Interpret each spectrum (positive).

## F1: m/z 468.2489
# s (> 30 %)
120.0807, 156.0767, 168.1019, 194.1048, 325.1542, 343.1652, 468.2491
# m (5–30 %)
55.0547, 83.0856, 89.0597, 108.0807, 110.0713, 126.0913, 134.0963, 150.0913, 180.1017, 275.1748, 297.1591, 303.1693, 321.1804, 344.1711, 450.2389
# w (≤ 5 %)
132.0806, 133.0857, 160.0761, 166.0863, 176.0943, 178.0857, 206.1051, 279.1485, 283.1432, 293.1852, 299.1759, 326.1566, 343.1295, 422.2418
Best ion formula, uncertain: C26H34N3O5+. Estimated probability 0.77. Eluted at 3.8 min.
Annotated peaks: 468.2491: C26H34N3O5+ precursor | 450.2389: C26H32N3O4+ (H2O lost) | 422.2418: C25H32N3O3+ (CH2O2 lost) | 343.1652: C19H23N2O4+ | 343.1295: C18H19N2O5+ | 325.1542: C19H21N2O3+ | 321.1804: C17H25N2O4+ | 303.1693: C17H23N2O3+ | 299.1759: C18H23N2O2+ | 297.1591: C18H21N2O2+ | 293.1852: C16H25N2O3+ | 283.1432: C17H19N2O2+ | 279.1485: C18H19N2O+ | 275.1748: C16H23N2O2+ | 194.1048: C10H14N2O2+• | 180.1017: C10H14NO2+ | 178.0857: C10H12NO2+ | 168.1019: C9H14NO2+ | 166.0863: C9H12NO2+ | 160.0761: C10H10NO+ | 156.0767: C6H10N3O2+ | 150.0913: C9H12NO+ | 134.0963: C9H12N+ | 132.0806: C9H10N+ | 126.0913: C7H12NO+ | 120.0807: C8H10N+ | 110.0713: C5H8N3+ | 108.0807: C7H10N+ | 83.0856: C6H11+ | 55.0547: C4H7+

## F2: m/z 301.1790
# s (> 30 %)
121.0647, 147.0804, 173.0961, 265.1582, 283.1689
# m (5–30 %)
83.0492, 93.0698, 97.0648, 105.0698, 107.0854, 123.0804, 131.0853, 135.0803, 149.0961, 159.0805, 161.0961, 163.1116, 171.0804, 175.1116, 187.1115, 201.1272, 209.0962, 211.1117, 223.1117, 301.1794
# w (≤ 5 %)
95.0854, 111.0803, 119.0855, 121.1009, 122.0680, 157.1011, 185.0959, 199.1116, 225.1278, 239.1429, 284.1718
Likely formula C19H24O3 ([M+H]+, ion C19H25O3+). Estimated probability 0.98. Eluted at 3.8 min.
Annotated peaks: 301.1794: C19H25O3+ precursor | 283.1689: C19H23O2+ (H2O lost) | 265.1582: C19H21O+ (2 H2O lost) | 239.1429: C17H19O+ (C2H6O2 lost) | 223.1117: C16H15O+ (C3H10O2 lost) | 211.1117: C15H15O+ (C4H10O2 lost) | 201.1272: C14H17O+ | 187.1115: C13H15O+ | 175.1116: C12H15O+ | 173.0961: C12H13O+ | 171.0804: C12H11O+ | 163.1116: C11H15O+ | 161.0961: C11H13O+ | 159.0805: C11H11O+ | 157.1011: C12H13+ | 149.0961: C10H13O+ | 147.0804: C10H11O+ | 135.0803: C9H11O+ | 131.0853: C10H11+ | 123.0804: C8H11O+ | 121.1009: C9H13+ | 121.0647: C8H9O+ | 107.0854: C8H11+ | 105.0698: C8H9+ | 97.0648: C6H9O+ | 93.0698: C7H9+ | 83.0492: C5H7O+
Ranked candidates for C19H24O3 [M+H]+: CC12C=CC(=O)C=C1CCC1C2C(O)CC2(C)C(=O)CCC12 (0.15) | CC12C=CC(=O)CC1=CC(O)C1C2CCC2(C)C(=O)CCC12 (0.04) | CC12C=CC(=O)C=C1CCC1C2CC(O)C2(C)C(=O)CCC12 (0.03) | 14-Hydroxyandrosta-1,4-diene-3,17-dione, CC12C=CC(=O)C=C1CCC1C2CCC2(C)C(=O)CCC12O (0.03) | not listed (0.75)

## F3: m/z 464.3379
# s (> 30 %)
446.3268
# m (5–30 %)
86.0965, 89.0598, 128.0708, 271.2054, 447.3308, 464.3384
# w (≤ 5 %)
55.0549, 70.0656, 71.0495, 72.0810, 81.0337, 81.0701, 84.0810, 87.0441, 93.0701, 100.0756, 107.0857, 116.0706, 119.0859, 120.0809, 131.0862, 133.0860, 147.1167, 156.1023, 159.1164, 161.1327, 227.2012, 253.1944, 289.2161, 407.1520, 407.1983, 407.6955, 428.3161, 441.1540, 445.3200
Likely formula C27H45NO5 ([M+H]+, ion C27H46NO5+). Estimated probability 0.80. Eluted at 3.3 min.
Annotated peaks: 464.3384: C27H46NO5+ precursor | 446.3268: C27H44NO4+ (H2O lost) | 271.2054: C19H27O+ | 128.0708: C6H10NO2+ | 87.0441: C4H7O2+ | 86.0965: C5H12N+
Ranked candidates for C27H45NO5 [M+H]+: CC1CCC2N(C1)CC1C(C(O)CC3(O)C1CC1C3CC(O)C3CC(O)CCC31C)C2(C)O (0.18) | not listed (0.82)

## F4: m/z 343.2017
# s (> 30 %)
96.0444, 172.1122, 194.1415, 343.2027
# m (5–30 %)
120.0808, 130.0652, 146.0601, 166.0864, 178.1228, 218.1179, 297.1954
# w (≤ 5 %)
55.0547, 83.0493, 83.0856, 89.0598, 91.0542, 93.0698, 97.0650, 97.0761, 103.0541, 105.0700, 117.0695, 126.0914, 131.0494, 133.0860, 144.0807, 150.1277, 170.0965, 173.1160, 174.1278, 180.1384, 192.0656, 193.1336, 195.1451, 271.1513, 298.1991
Composition C20H27N2O3+; not identified further. Estimated probability 0.92. Eluted at 3.4 min.
Annotated peaks: 343.2027: C20H27N2O3+ precursor | 297.1954: C19H25N2O+ (CH2O2 lost) | 218.1179: C13H16NO2+ | 194.1415: C11H18N2O+• | 178.1228: C11H16NO+ | 174.1278: C12H16N+ | 172.1122: C12H14N+ | 170.0965: C12H12N+ | 166.0864: C9H12NO2+ | 146.0601: C9H8NO+ | 130.0652: C9H8N+ | 120.0808: C8H10N+ | 96.0444: C5H6NO+ | 83.0856: C6H11+

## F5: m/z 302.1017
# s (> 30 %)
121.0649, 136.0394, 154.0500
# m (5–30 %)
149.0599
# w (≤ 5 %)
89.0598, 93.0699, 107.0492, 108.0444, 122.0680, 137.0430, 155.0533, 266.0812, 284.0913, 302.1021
Likely formula C16H15NO5 ([M+H]+, ion C16H16NO5+). Likely class: Benzene and substituted derivatives. Estimated probability 0.94. Eluted at 3.4 min.
Annotated peaks: 302.1021: C16H16NO5+ precursor | 154.0500: C7H8NO3+ | 149.0599: C9H9O2+ | 136.0394: C7H6NO2+ | 121.0649: C8H9O+ | 107.0492: C7H7O+

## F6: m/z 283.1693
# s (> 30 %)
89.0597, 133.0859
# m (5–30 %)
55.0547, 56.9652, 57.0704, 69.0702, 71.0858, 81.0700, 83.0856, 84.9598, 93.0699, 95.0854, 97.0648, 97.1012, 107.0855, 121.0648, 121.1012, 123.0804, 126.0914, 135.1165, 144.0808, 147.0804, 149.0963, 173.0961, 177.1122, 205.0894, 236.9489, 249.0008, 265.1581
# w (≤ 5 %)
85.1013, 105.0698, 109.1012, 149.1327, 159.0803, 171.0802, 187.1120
Composition C19H23O2+; not identified further. Estimated probability 0.93. Possibly an in-source product of F2. Eluted at 3.8 min.
Annotated peaks: 265.1581: C19H21O+ (H2O lost) | 187.1120: C13H15O+ (C6H8O lost) | 173.0961: C12H13O+ | 171.0802: C12H11O+ | 159.0803: C11H11O+ | 149.1327: C11H17+ | 149.0963: C10H13O+ | 147.0804: C10H11O+ | 135.1165: C10H15+ | 123.0804: C8H11O+ | 121.1012: C9H13+ | 121.0648: C8H9O+ | 109.1012: C8H13+ | 107.0855: C8H11+ | 105.0698: C8H9+ | 97.1012: C7H13+ | 97.0648: C6H9O+ | 95.0854: C7H11+ | 93.0699: C7H9+ | 85.1013: C6H13+ | 83.0856: C6H11+ | 81.0700: C6H9+ | 71.0858: C5H11+ | 69.0702: C5H9+ | 57.0704: C4H9+ | 55.0547: C4H7+

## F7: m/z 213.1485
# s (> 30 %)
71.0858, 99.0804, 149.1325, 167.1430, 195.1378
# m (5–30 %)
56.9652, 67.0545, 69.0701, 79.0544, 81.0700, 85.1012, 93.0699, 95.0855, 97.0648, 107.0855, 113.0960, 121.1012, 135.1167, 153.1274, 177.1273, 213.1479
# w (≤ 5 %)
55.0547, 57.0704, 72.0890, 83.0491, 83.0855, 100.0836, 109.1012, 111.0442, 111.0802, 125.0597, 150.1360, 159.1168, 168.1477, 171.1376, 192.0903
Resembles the [M+H-H2O]+ spectrum of FA 18:1;O2 (m/z 297.2424); the precursor differs by -C6H12. Ion formula C12H21O3+. The formula is firmer than the structure. Eluted at 4.0 min.
Annotated peaks: 213.1479: C12H21O3+ precursor | 195.1378: C12H19O2+ (H2O lost) | 177.1273: C12H17O+ (2 H2O lost) | 167.1430: C11H19O+ (CH2O2 lost) | 159.1168: C12H15+ (3 H2O lost) | 153.1274: C10H17O+ (C2H4O2 lost) | 149.1325: C11H17+ (CH2O2 + H2O lost) | 135.1167: C10H15+ (C2H6O3 lost) | 121.1012: C9H13+ (C3H8O3 lost) | 113.0960: C7H13O+ | 109.1012: C8H13+ | 107.0855: C8H11+ | 99.0804: C6H11O+ | 97.0648: C6H9O+ | 95.0855: C7H11+ | 93.0699: C7H9+ | 85.1012: C6H13+ | 83.0855: C6H11+ | 83.0491: C5H7O+ | 81.0700: C6H9+ | 79.0544: C6H7+ | 71.0858: C5H11+ | 69.0701: C5H9+ | 67.0545: C5H7+ | 57.0704: C4H9+ | 55.0547: C4H7+

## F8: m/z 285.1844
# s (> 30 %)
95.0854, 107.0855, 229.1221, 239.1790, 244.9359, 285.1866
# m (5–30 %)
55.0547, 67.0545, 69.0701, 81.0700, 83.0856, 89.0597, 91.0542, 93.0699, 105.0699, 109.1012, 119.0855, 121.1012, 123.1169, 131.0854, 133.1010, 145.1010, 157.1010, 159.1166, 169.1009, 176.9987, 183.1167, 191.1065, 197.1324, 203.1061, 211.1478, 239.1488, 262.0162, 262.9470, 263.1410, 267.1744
Composition C19H25O2+; not identified further. Estimated probability 1.00. Eluted at 3.7 min.
Annotated peaks: 285.1866: C19H25O2+ precursor | 267.1744: C19H23O+ (H2O lost) | 239.1790: C18H23+ (CH2O2 lost) | 229.1221: C15H17O2+ (C4H8 lost) | 211.1478: C16H19+ (C3H6O2 lost) | 203.1061: C13H15O2+ (C6H10 lost) | 197.1324: C15H17+ (C4H8O2 lost) | 191.1065: C12H15O2+ (C7H10 lost) | 183.1167: C14H15+ | 169.1009: C13H13+ | 159.1166: C12H15+ | 157.1010: C12H13+ | 145.1010: C11H13+ | 131.0854: C10H11+ | 123.1169: C9H15+ | 121.1012: C9H13+ | 119.0855: C9H11+ | 109.1012: C8H13+ | 107.0855: C8H11+ | 105.0699: C8H9+ | 95.0854: C7H11+ | 93.0699: C7H9+ | 91.0542: C7H7+ | 83.0856: C6H11+ | 81.0700: C6H9+ | 69.0701: C5H9+ | 67.0545: C5H7+ | 55.0547: C4H7+

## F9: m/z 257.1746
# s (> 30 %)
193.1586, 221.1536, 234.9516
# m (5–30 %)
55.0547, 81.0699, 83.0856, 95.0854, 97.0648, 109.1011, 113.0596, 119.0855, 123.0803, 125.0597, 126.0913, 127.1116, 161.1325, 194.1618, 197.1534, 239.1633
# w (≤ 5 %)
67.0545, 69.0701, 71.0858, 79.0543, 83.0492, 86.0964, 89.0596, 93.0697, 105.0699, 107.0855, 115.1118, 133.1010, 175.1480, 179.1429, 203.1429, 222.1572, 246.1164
Likely formula C14H24O4 ([M+H]+, ion C14H25O4+). Estimated probability 0.91. Eluted at 3.7 min.
Annotated peaks: 239.1633: C14H23O3+ (H2O lost) | 221.1536: C14H21O2+ (2 H2O lost) | 203.1429: C14H19O+ (3 H2O lost) | 197.1534: C12H21O2+ (C2H4O2 lost) | 193.1586: C13H21O+ (CH2O2 + H2O lost) | 179.1429: C12H19O+ (C2H6O3 lost) | 175.1480: C13H19+ (CH6O4 lost) | 161.1325: C12H17+ (C2H8O4 lost) | 127.1116: C8H15O+ | 125.0597: C7H9O2+ | 123.0803: C8H11O+ | 119.0855: C9H11+ | 113.0596: C6H9O2+ | 109.1011: C8H13+ | 105.0699: C8H9+ | 97.0648: C6H9O+ | 95.0854: C7H11+ | 83.0856: C6H11+ | 81.0699: C6H9+ | 69.0701: C5H9+ | 67.0545: C5H7+ | 55.0547: C4H7+

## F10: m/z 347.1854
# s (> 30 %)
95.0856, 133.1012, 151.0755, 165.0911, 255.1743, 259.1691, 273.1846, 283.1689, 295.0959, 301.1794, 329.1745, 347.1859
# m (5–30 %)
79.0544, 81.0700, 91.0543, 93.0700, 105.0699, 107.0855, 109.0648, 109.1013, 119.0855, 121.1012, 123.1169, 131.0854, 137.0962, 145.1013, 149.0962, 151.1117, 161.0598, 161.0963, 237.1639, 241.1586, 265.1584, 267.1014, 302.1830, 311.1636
Composition C20H27O5+; not identified further. Estimated probability 1.00. Eluted at 3.4 min.
Annotated peaks: 347.1859: C20H27O5+ precursor | 329.1745: C20H25O4+ (H2O lost) | 311.1636: C20H23O3+ (2 H2O lost) | 301.1794: C19H25O3+ (CH2O2 lost) | 283.1689: C19H23O2+ (CH2O2 + H2O lost) | 273.1846: C18H25O2+ (C2H2O3 lost) | 267.1014: C17H15O3+ (C3H12O2 lost) | 265.1584: C19H21O+ (CH6O4 lost) | 259.1691: C17H23O2+ (C3H4O3 lost) | 255.1743: C18H23O+ (C2H4O4 lost) | 241.1586: C17H21O+ | 237.1639: C18H21+ | 165.0911: C10H13O2+ | 161.0963: C11H13O+ | 161.0598: C10H9O2+ | 151.1117: C10H15O+ | 151.0755: C9H11O2+ | 149.0962: C10H13O+ | 145.1013: C11H13+ | 137.0962: C9H13O+ | 131.0854: C10H11+ | 123.1169: C9H15+ | 121.1012: C9H13+ | 119.0855: C9H11+ | 109.1013: C8H13+ | 109.0648: C7H9O+ | 107.0855: C8H11+ | 105.0699: C8H9+ | 95.0856: C7H11+ | 93.0700: C7H9+ | 91.0543: C7H7+ | 81.0700: C6H9+ | 79.0544: C6H7+

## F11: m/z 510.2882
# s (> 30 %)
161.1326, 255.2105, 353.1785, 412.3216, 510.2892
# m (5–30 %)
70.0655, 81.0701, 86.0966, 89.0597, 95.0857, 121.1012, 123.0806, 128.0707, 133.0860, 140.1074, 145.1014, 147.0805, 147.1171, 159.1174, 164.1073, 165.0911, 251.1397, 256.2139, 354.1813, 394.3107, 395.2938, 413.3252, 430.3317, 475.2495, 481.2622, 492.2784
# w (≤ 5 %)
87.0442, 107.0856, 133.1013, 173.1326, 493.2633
Composition C27H44NO6S+; not identified further. Estimated probability 0.91. Eluted at 3.4 min.
Annotated peaks: 510.2892: C27H44NO6S+ precursor | 493.2633: C27H41O6S+ (NH3 lost) | 492.2784: C27H42NO5S+ (H2O lost) | 481.2622: C26H41O6S+ (CH3N lost) | 475.2495: C27H39O5S+ (H2O + NH3 lost) | 430.3317: C27H44NO3+ (SO3 lost) | 412.3216: C27H42NO2+ (H2O4S lost) | 353.1785: C19H29O4S+ | 255.2105: C19H27+ | 173.1326: C13H17+ | 165.0911: C10H13O2+ | 164.1073: C10H14NO+ | 161.1326: C12H17+ | 159.1174: C12H15+ | 147.1171: C11H15+ | 147.0805: C10H11O+ | 145.1014: C11H13+ | 140.1074: C8H14NO+ | 128.0707: C6H10NO2+ | 123.0806: C8H11O+ | 121.1012: C9H13+ | 107.0856: C8H11+ | 95.0857: C7H11+ | 87.0442: C4H7O2+ | 86.0966: C5H12N+ | 81.0701: C6H9+ | 70.0655: C4H8N+

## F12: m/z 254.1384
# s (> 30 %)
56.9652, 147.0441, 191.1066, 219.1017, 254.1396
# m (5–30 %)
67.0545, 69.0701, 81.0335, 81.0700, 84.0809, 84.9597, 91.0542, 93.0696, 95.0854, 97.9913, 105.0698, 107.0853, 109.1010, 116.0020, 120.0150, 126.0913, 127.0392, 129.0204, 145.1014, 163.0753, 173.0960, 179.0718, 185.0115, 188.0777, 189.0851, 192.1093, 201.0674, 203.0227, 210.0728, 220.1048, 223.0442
Likely formula C13H16O4 ([M+NH4]+, ion C13H20NO4+). Estimated probability 0.97. Eluted at 3.8 min.
Annotated peaks: 254.1396: C13H20NO4+ precursor | 219.1017: C13H15O3+ (H2O + NH3 lost) | 191.1066: C12H15O2+ (CH5NO2 lost) | 173.0960: C12H13O+ (CH7NO3 lost) | 163.0753: C10H11O2+ (C3H9NO2 lost) | 145.1014: C11H13+ | 127.0392: C6H7O3+ | 109.1010: C8H13+ | 107.0853: C8H11+ | 105.0698: C8H9+ | 95.0854: C7H11+ | 93.0696: C7H9+ | 91.0542: C7H7+ | 81.0700: C6H9+ | 81.0335: C5H5O+ | 69.0701: C5H9+ | 67.0545: C5H7+
Ranked candidates for C13H16O4 [M+NH4]+: Ibuprofen carboxy acid, CC(Cc1ccc(C(C)C(=O)O)cc1)C(=O)O (0.14) | not listed (0.86)

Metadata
Source: Homo sapiens
Instrument: Q Exactive
Study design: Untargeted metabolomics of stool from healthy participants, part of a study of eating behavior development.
Method: C18 RP-UHPLC, Q Exactive, positive mode
Clinical group: healthy
Material: stool
Extract: ethanol-water (9:1)
Title: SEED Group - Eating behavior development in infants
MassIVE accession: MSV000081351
